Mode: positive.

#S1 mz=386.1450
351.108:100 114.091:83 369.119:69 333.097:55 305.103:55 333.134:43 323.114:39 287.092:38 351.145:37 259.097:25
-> Ion formula C17H24NO9+; adduct and structure open. RT = 2.7 min.
Peaks:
  259.097: C15H15O4+ loss of C2H9NO5
  287.092: C16H15O5+ loss of CH9NO4
  305.103: C16H17O6+ loss of CH7NO3
  333.097: C17H17O7+ loss of 2 H2O + NH3
  351.108: C17H19O8+ loss of H2O + NH3
  369.119: C17H21O9+ loss of NH3

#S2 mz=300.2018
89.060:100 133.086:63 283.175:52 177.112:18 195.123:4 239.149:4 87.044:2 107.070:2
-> Best structure, with high confidence: Hexaethylene glycol, OCCOCCOCCOCCOCCOCCO (C12H26O7, [M+NH4]+). Class: Organooxygen compounds. RT = 2.9 min.
Peaks:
  89.060: C4H9O2+ (*CCOCCO)
  133.086: C6H13O3+ (*CCOCCOCCO)
  195.123: C8H19O5+ (*OCCOCCOCCOCCO)
  283.175: C12H27O7+ loss of NH3
Ranked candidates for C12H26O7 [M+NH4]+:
  95% Hexaethylene glycol, OCCOCCOCCOCCOCCOCCO
  5% other

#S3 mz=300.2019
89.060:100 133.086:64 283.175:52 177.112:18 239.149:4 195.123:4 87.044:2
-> Best structure, with high confidence: Hexaethylene glycol, OCCOCCOCCOCCOCCOCCO (C12H26O7, [M+NH4]+). Class: Organooxygen compounds. RT = 3.0 min.
Peaks:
  89.060: C4H9O2+ (*CCOCCO)
  133.086: C6H13O3+ (*CCOCCOCCO)
  239.149: C10H23O6+ (*OCCOCCOCCOCCOCCO)
  283.175: C12H27O7+ loss of NH3
Ranked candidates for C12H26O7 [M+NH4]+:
  95% Hexaethylene glycol, OCCOCCOCCOCCOCCOCCO
  5% other

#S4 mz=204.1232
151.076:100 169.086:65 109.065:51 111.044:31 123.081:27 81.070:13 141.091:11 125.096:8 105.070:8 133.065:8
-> Ion formula C9H18NO4+; adduct and structure open. RT = 2.9 min.
Peaks:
  81.070: C6H9+ loss of C3H9NO4
  105.070: C8H9+ loss of CH9NO4
  109.065: C7H9O+ loss of C2H9NO3
  111.044: C6H7O2+ loss of C3H11NO2
  123.081: C8H11O+ loss of CH7NO3
  125.096: C8H13O+ loss of CH5NO3
  133.065: C9H9O+ loss of H9NO3
  141.091: C8H13O2+ loss of CH5NO2
  151.076: C9H11O2+ loss of 2 H2O + NH3
  169.086: C9H13O3+ loss of H2O + NH3

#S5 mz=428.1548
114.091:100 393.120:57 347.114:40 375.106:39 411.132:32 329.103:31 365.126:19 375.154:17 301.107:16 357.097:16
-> Ion formula C19H26NO10+; adduct and structure open. RT = 2.7 min.
Peaks:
  301.107: C17H17O5+ loss of C2H9NO5
  329.103: C18H17O6+ loss of CH9NO4
  347.114: C18H19O7+ loss of CH7NO3
  357.097: C19H17O7+ loss of H9NO3
  375.154: C16H25NO9+•

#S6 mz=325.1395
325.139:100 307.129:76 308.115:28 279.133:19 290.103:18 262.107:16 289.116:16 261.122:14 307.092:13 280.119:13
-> Ion formula C15H21N2O6+; adduct and structure open. RT = 2.8 min.
Peaks:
  279.133: C14H19N2O4+ loss of CH2O2
  280.119: C14H18NO5+ loss of CH3NO
  290.103: C15H16NO5+ loss of H2O + NH3
  307.129: C15H19N2O5+ loss of H2O
  325.139: precursor

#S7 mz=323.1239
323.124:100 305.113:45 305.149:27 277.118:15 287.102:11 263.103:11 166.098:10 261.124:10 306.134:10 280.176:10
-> Ion formula C15H19N2O6+; adduct and structure open. RT = 2.7 min.
Peaks:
  166.098: C10H14O2+•
  261.124: C14H17N2O3+ loss of CH2O3
  263.103: C13H15N2O4+ loss of C2H4O2
  277.118: C14H17N2O4+ loss of CH2O2
  287.102: C15H15N2O4+ loss of 2 H2O
  305.113: C15H17N2O5+ loss of H2O
  323.124: precursor

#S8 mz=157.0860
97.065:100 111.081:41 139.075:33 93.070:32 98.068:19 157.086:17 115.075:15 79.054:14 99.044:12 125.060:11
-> Ion formula C8H13O3+; adduct and structure open. RT = 2.9 min.
Peaks:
  79.054: C6H7+ loss of C2H6O3
  93.070: C7H9+ loss of CH2O2 + H2O
  97.065: C6H9O+ loss of C2H4O2
  99.044: C5H7O2+ loss of C3H6O
  111.081: C7H11O+ loss of CH2O2
  115.075: C6H11O2+ loss of C2H2O
  125.060: C7H9O2+ loss of CH4O
  139.075: C8H11O2+ loss of H2O
  157.086: precursor

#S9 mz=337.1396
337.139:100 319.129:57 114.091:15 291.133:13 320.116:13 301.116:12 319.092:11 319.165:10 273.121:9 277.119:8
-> Ion formula C16H21N2O6+; adduct and structure open. RT = 2.7 min.
Peaks:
  114.091: C6H12NO+
  273.121: C12H19NO6+•
  277.119: C14H17N2O4+ loss of C2H4O2
  291.133: C15H19N2O4+ loss of CH2O2
  319.129: C16H19N2O5+ loss of H2O
  337.139: precursor

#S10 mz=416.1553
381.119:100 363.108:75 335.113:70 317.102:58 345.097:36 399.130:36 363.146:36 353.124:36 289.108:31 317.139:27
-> C18H26NO10+; most likely C18H22O10 as [M+NH4]+. No structure assigned. RT = 2.8 min.
Peaks:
  289.108: C16H17O5+ loss of C2H9NO5
  317.102: C17H17O6+ loss of CH9NO4
  335.113: C17H19O7+ loss of CH7NO3
  345.097: C18H17O7+ loss of H9NO3
  353.124: C17H21O8+ loss of CH5NO2
  363.108: C18H19O8+ loss of 2 H2O + NH3
  381.119: C18H21O9+ loss of H2O + NH3
  399.130: C18H23O10+ loss of NH3

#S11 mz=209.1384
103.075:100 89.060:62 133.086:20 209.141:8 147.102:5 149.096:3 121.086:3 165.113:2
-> Ion formula C9H21O5+; adduct and structure open. Class: Organooxygen compounds. RT = 2.9 min.
Peaks:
  89.060: C4H9O2+ loss of C5H12O3
  103.075: C5H11O2+ loss of C4H10O3
  133.086: C6H13O3+ loss of C3H8O2
  147.102: C7H15O3+ loss of C2H6O2

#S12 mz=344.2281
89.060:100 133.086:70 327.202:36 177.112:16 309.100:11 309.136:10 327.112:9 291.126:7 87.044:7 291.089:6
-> [M+NH4]+ of C14H30O8: heptaethylene glycol, OCCOCCOCCOCCOCCOCCOCCO, or an isomer much like it. RT = 3.0 min.
Peaks:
  87.044: C4H7O2+
  89.060: C4H9O2+
  133.086: C6H13O3+
  177.112: C8H17O4+ loss of C6H17NO4
  327.202: C14H31O8+ loss of NH3
Ranked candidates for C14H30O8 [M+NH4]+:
  15% heptaethylene glycol, OCCOCCOCCOCCOCCOCCOCCO
  85% other

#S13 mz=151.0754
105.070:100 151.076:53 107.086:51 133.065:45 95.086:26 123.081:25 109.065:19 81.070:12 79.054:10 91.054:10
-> Ion formula C9H11O2+; adduct and structure open. RT = 2.8 min.
Peaks:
  79.054: C6H7+ loss of C3H4O2
  81.070: C6H9+ loss of C3H2O2
  91.054: C7H7+ loss of C2H4O2
  95.086: C7H11+ loss of C2O2
  105.070: C8H9+ loss of CH2O2
  107.086: C8H11+ loss of CO2
  109.065: C7H9O+ loss of C2H2O
  123.081: C8H11O+ loss of CO
  133.065: C9H9O+ loss of H2O
  151.076: precursor

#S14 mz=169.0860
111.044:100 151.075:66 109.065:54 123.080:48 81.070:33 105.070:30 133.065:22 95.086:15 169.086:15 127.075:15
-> Ion formula C9H13O3+; adduct and structure open. RT = 3.0 min.
Peaks:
  81.070: C6H9+ loss of C3H4O3
  95.086: C7H11+ loss of C2H2O3
  105.070: C8H9+ loss of CH2O2 + H2O
  109.065: C7H9O+ loss of C2H4O2
  111.044: C6H7O2+ loss of C3H6O
  123.080: C8H11O+ loss of CH2O2
  127.075: C7H11O2+ loss of C2H2O
  133.065: C9H9O+ loss of 2 H2O
  151.075: C9H11O2+ loss of H2O
  169.086: precursor

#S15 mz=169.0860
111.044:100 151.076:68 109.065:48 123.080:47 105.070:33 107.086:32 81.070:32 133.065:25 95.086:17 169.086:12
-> Ion formula C9H13O3+; adduct and structure open. RT = 2.8 min.
Peaks:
  81.070: C6H9+ loss of C3H4O3
  95.086: C7H11+ loss of C2H2O3
  105.070: C8H9+ loss of CH2O2 + H2O
  107.086: C8H11+ loss of CH2O3
  109.065: C7H9O+ loss of C2H4O2
  111.044: C6H7O2+ loss of C3H6O
  123.080: C8H11O+ loss of CH2O2
  133.065: C9H9O+ loss of 2 H2O
  151.076: C9H11O2+ loss of H2O
  169.086: precursor
Ranked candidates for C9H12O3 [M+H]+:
  18% 3-methyl-2-(3-oxobutyl)-2H-furan-5-one, CC(=O)CCC1OC(=O)C=C1C
  4% Epoxyoxophorone, CC1(C)CC(=O)C2OC2(C)C1=O
  3% 2-(3-oxobutyl)cyclopentane-1,3-dione, CC(=O)CCC1C(=O)CCC1=O
  3% CC(=O)CCC1=C(C)COC1=O (in silico)
  72% other

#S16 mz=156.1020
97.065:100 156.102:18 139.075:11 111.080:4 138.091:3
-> Ion formula C8H14NO2+; adduct and structure open. RT = 2.8 min.
Peaks:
  97.065: C6H9O+ loss of C2H5NO
  139.075: C8H11O2+ loss of NH3
  156.102: precursor

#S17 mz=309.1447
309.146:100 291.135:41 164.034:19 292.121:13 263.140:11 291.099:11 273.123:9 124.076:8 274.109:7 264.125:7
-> Ion formula C15H21N2O5+; adduct and structure open. RT = 2.9 min.
Peaks:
  124.076: C7H10NO+ loss of C8H11NO4
  164.034: C8H6NO3+ loss of C7H15NO2
  263.140: C14H19N2O3+ loss of CH2O2
  273.123: C15H17N2O3+ loss of 2 H2O
  291.135: C15H19N2O4+ loss of H2O
  309.146: precursor

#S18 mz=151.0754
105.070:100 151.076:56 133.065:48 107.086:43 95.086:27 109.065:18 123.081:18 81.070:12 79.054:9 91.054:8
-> Ion formula C9H11O2+; adduct and structure open. RT = 2.9 min.
Peaks:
  79.054: C6H7+ loss of C3H4O2
  81.070: C6H9+ loss of C3H2O2
  91.054: C7H7+ loss of C2H4O2
  95.086: C7H11+ loss of C2O2
  105.070: C8H9+ loss of CH2O2
  107.086: C8H11+ loss of CO2
  109.065: C7H9O+ loss of C2H2O
  123.081: C8H11O+ loss of CO
  133.065: C9H9O+ loss of H2O
  151.076: precursor

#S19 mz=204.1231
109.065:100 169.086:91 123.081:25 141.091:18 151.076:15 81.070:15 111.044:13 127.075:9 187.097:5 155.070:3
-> Ion formula C9H18NO4+; adduct and structure open. Class: Lactones. RT = 3.0 min.
Peaks:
  81.070: C6H9+ loss of C3H9NO4
  109.065: C7H9O+ loss of C2H9NO3
  111.044: C6H7O2+ loss of C3H11NO2
  123.081: C8H11O+ loss of CH7NO3
  127.075: C7H11O2+ loss of C2H7NO2
  141.091: C8H13O2+ loss of CH5NO2
  151.076: C9H11O2+ loss of 2 H2O + NH3
  169.086: C9H13O3+ loss of H2O + NH3
  187.097: C9H15O4+ loss of NH3

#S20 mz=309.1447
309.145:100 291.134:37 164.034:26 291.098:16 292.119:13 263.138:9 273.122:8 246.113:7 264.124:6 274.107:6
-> Ion formula C15H21N2O5+; adduct and structure open. RT = 3.0 min.
Peaks:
  164.034: C8H6NO3+ loss of C7H15NO2
  246.113: C14H16NO3+ loss of CH5NO2
  263.138: C14H19N2O3+ loss of CH2O2
  264.124: C14H18NO4+ loss of CH3NO
  274.107: C15H16NO4+ loss of H2O + NH3
  291.134: C15H19N2O4+ loss of H2O
  309.145: precursor

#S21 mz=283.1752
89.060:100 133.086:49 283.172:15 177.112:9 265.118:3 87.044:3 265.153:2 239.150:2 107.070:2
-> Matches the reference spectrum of Hexaethylene glycol. Formula C12H26O7, ion [M+H]+, structure OCCOCCOCCOCCOCCOCCO. Isomers are not excluded. Class: Organic oxygen compounds > Organooxygen compounds. RT = 2.9 min.
Peaks:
  87.044: C4H7O2+ loss of C8H20O5
  89.060: C4H9O2+ (*CCOCCO)
  133.086: C6H13O3+ (*CCOCCOCCO)
  177.112: C8H17O4+ (*CCOCCOCCOCCO)
  239.150: C10H23O6+ loss of C2H4O

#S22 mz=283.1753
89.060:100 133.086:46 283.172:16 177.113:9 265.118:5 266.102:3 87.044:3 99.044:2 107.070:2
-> [M+H]+ of Hexaethylene glycol (C12H26O7); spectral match. OCCOCCOCCOCCOCCOCCO A positional isomer or stereoisomer could give the same spectrum. (Organooxygen compounds). RT = 2.8 min.
Peaks:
  87.044: C4H7O2+ loss of C8H20O5
  89.060: C4H9O2+ (*CCOCCO)
  133.086: C6H13O3+ (*CCOCCOCCO)
  177.113: C8H17O4+ (*CCOCCOCCOCCO)
  283.172: precursor

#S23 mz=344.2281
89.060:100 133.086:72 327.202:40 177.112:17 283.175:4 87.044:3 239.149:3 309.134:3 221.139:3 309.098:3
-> Best structure, with high confidence: heptaethylene glycol, OCCOCCOCCOCCOCCOCCOCCO (C14H30O8, [M+NH4]+). Class: Organooxygen compounds. RT = 3.1 min.
Peaks:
  89.060: C4H9O2+ (*CCOCCO)
  133.086: C6H13O3+ (*CCOCCOCCO)
  177.112: C8H17O4+ (*CCOCCOCCOCCO)
  327.202: C14H31O8+ loss of NH3
Ranked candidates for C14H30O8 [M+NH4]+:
  96% heptaethylene glycol, OCCOCCOCCOCCOCCOCCOCCO
  4% other

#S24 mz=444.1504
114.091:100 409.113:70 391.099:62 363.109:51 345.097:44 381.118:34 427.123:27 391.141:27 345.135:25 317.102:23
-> Ion formula C19H26NO11+; adduct and structure open. RT = 2.7 min.
Peaks:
  317.102: C17H17O6+ loss of C2H9NO5
  345.097: C18H17O7+ loss of CH9NO4
  363.109: C18H19O8+ loss of CH7NO3
  381.118: C18H21O9+ loss of CH5NO2
  409.113: C19H21O10+ loss of H2O + NH3
  427.123: C19H23O11+ loss of NH3

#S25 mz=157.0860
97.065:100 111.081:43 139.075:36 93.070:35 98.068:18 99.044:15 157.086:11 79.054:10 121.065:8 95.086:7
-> C8H13O3+; most likely C8H12O3 as [M+H]+. No structure assigned. Class: Lactones. RT = 2.8 min.
Peaks:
  79.054: C6H7+ loss of C2H6O3
  93.070: C7H9+ loss of CH2O2 + H2O
  95.086: C7H11+ loss of CH2O3
  97.065: C6H9O+ loss of C2H4O2
  99.044: C5H7O2+ loss of C3H6O
  111.081: C7H11O+ loss of CH2O2
  121.065: C8H9O+ loss of 2 H2O
  139.075: C8H11O2+ loss of H2O
  157.086: precursor
Ranked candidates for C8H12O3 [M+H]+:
  7% 4-(3-oxobutyl)oxolan-2-one, CC(=O)CCC1COC(=O)C1
  7% 5-(3-oxobutyl)oxolan-2-one, CC(=O)CCC1CCC(=O)O1
  6% 5,5-dimethyl-3,3a,6,6a-tetrahydrofuro[3,2-b]furan-2-one, CC1(C)CC2OC(=O)CC2O1
  80% other

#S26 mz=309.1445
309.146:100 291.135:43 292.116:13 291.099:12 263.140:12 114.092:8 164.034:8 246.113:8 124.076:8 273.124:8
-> Ion formula C15H21N2O5+; adduct and structure open. RT = 2.7 min.
Peaks:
  114.092: C6H12NO+ loss of C9H9NO4
  124.076: C7H10NO+ loss of C8H11NO4
  164.034: C8H6NO3+ loss of C7H15NO2
  246.113: C14H16NO3+ loss of CH5NO2
  263.140: C14H19N2O3+ loss of CH2O2
  273.124: C15H17N2O3+ loss of 2 H2O
  291.135: C15H19N2O4+ loss of H2O
  309.146: precursor

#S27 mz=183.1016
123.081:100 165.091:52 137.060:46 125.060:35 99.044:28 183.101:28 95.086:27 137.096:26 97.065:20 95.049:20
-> C10H15O3+; most likely C10H14O3 as [M+H]+. No structure assigned. RT = 2.8 min.
Peaks:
  95.049: C6H7O+ loss of C4H8O2
  95.086: C7H11+ loss of C3H4O3
  97.065: C6H9O+ loss of C4H6O2
  99.044: C5H7O2+ loss of C5H8O
  123.081: C8H11O+ loss of C2H4O2
  125.060: C7H9O2+ loss of C3H6O
  137.060: C8H9O2+ loss of C2H6O
  137.096: C9H13O+ loss of CH2O2
  165.091: C10H13O2+ loss of H2O
  183.101: precursor

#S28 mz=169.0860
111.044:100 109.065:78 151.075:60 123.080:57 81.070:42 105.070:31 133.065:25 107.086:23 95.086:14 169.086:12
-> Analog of Terrein (CC=CC1=CC(=O)C(O)C1O); mass difference +14.0157, +CH2. So [M+H]+ of C9H12O3. The formula is firmer than the structure. RT = 2.9 min.
Peaks:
  81.070: C6H9+ loss of C3H4O3
  95.086: C7H11+ loss of C2H2O3
  105.070: C8H9+ loss of CH2O2 + H2O
  107.086: C8H11+ loss of CH2O3
  109.065: C7H9O+ loss of C2H4O2
  111.044: C6H7O2+ loss of C3H6O
  123.080: C8H11O+ loss of CH2O2
  133.065: C9H9O+ loss of 2 H2O
  151.075: C9H11O2+ loss of H2O
  169.086: precursor

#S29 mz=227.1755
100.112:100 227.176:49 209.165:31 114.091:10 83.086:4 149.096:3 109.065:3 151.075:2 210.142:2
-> Ion formula C12H23N2O2+; adduct and structure open. RT = 2.9 min.
Peaks:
  100.112: C6H14N+ loss of C6H9NO2
  114.091: C6H12NO+ loss of C6H11NO
  209.165: C12H21N2O+ loss of H2O
  227.176: precursor

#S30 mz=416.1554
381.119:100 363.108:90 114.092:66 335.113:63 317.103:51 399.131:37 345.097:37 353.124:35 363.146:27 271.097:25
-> Ion formula C18H26NO10+; adduct and structure open. RT = 2.7 min.
Peaks:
  271.097: C16H15O4+ loss of C2H11NO6
  317.103: C17H17O6+ loss of CH9NO4
  335.113: C17H19O7+ loss of CH7NO3
  345.097: C18H17O7+ loss of H9NO3
  363.108: C18H19O8+ loss of 2 H2O + NH3
  381.119: C18H21O9+ loss of H2O + NH3

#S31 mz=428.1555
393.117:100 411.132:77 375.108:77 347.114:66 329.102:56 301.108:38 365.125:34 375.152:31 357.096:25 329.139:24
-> Ion formula C19H26NO10+; adduct and structure open. RT = 2.8 min.
Peaks:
  301.108: C17H17O5+ loss of C2H9NO5
  329.102: C18H17O6+ loss of CH9NO4
  347.114: C18H19O7+ loss of CH7NO3
  357.096: C19H17O7+ loss of H9NO3
  375.108: C19H19O8+ loss of 2 H2O + NH3
  375.152: C16H25NO9+•
  393.117: C19H21O9+ loss of H2O + NH3

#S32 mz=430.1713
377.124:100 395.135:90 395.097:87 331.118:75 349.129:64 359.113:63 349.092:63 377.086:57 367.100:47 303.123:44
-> C19H28NO10+; most likely C19H24O10 as [M+NH4]+. No structure assigned. RT = 3.0 min.
Peaks:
  303.123: C17H19O5+ loss of C2H9NO5
  331.118: C18H19O6+ loss of CH9NO4
  349.092: C17H17O8+ loss of C2H11NO2
  349.129: C18H21O7+ loss of CH7NO3
  359.113: C19H19O7+ loss of H9NO3
  377.124: C19H21O8+ loss of 2 H2O + NH3
  395.135: C19H23O9+ loss of H2O + NH3

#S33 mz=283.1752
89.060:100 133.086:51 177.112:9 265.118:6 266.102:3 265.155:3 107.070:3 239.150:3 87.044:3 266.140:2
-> Tentative: Hexaethylene glycol (C12H26O7, [M+H]+), OCCOCCOCCOCCOCCOCCO, or a close isomer. Belongs to Organooxygen compounds. RT = 3.0 min.
Peaks:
  87.044: C4H7O2+ loss of C8H20O5
  89.060: C4H9O2+ loss of C8H18O5
  133.086: C6H13O3+ loss of C6H14O4
  177.112: C8H17O4+ loss of C4H10O3

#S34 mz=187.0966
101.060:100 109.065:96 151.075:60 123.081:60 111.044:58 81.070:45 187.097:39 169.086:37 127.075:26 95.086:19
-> Ion formula C9H15O4+; adduct and structure open. RT = 3.0 min.
Peaks:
  81.070: C6H9+ loss of C3H6O4
  95.086: C7H11+ loss of C2H4O4
  101.060: C5H9O2+ loss of C4H6O2
  109.065: C7H9O+ loss of C2H6O3
  111.044: C6H7O2+ loss of C3H8O2
  123.081: C8H11O+ loss of CH2O2 + H2O
  127.075: C7H11O2+ loss of C2H4O2
  151.075: C9H11O2+ loss of 2 H2O
  169.086: C9H13O3+ loss of H2O
  187.097: precursor

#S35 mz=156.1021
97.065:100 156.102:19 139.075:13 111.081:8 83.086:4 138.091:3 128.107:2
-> Ion formula C8H14NO2+; adduct and structure open. RT = 2.9 min.
Peaks:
  83.086: C6H11+ loss of C2H3NO2
  97.065: C6H9O+ loss of C2H5NO
  111.081: C7H11O+ loss of CH3NO
  139.075: C8H11O2+ loss of NH3
  156.102: precursor

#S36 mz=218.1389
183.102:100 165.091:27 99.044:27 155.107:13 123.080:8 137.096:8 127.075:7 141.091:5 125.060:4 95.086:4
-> C10H20NO4+; most likely C10H16O4 as [M+NH4]+. No structure assigned. RT = 3.1 min.
Peaks:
  95.086: C7H11+ loss of C3H9NO4
  99.044: C5H7O2+ loss of C5H13NO2
  123.080: C8H11O+ loss of C2H9NO3
  125.060: C7H9O2+ loss of C3H11NO2
  127.075: C7H11O2+ loss of C3H9NO2
  137.096: C9H13O+ loss of CH7NO3
  141.091: C8H13O2+ loss of C2H7NO2
  155.107: C9H15O2+ loss of CH5NO2
  165.091: C10H13O2+ loss of 2 H2O + NH3
  183.102: C10H15O3+ loss of H2O + NH3
Ranked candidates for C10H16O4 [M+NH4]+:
  12% 6,9-dioxo-decanoic acid, CC(=O)CCC(=O)CCCCC(=O)O
  88% other

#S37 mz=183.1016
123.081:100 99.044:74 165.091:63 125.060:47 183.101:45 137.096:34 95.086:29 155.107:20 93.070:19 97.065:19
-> Ion formula C10H15O3+; adduct and structure open. RT = 2.9 min.
Peaks:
  93.070: C7H9+ loss of C3H6O3
  95.086: C7H11+ loss of C3H4O3
  97.065: C6H9O+ loss of C4H6O2
  99.044: C5H7O2+ loss of C5H8O
  123.081: C8H11O+ loss of C2H4O2
  125.060: C7H9O2+ loss of C3H6O
  137.096: C9H13O+ loss of CH2O2
  155.107: C9H15O2+ loss of CO
  165.091: C10H13O2+ loss of H2O
  183.101: precursor

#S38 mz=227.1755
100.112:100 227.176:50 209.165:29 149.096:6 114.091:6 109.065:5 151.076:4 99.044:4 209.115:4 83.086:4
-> Ion formula C12H23N2O2+; adduct and structure open. RT = 3.0 min.
Peaks:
  100.112: C6H14N+ loss of C6H9NO2
  109.065: C7H9O+ loss of C5H14N2O
  114.091: C6H12NO+ loss of C6H11NO
  149.096: C10H13O+ loss of C2H10N2O
  209.165: C12H21N2O+ loss of H2O
  227.176: precursor

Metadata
Source given for the study: environmental samples
Acquired on: Q Exactive
Study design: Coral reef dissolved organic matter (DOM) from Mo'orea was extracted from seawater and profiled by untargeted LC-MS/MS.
Setting: coral reef, Mo'orea
Material: seawater DOM (PPL extract)
Method: Q Exactive LC-MS/MS, PPL extract
Dataset: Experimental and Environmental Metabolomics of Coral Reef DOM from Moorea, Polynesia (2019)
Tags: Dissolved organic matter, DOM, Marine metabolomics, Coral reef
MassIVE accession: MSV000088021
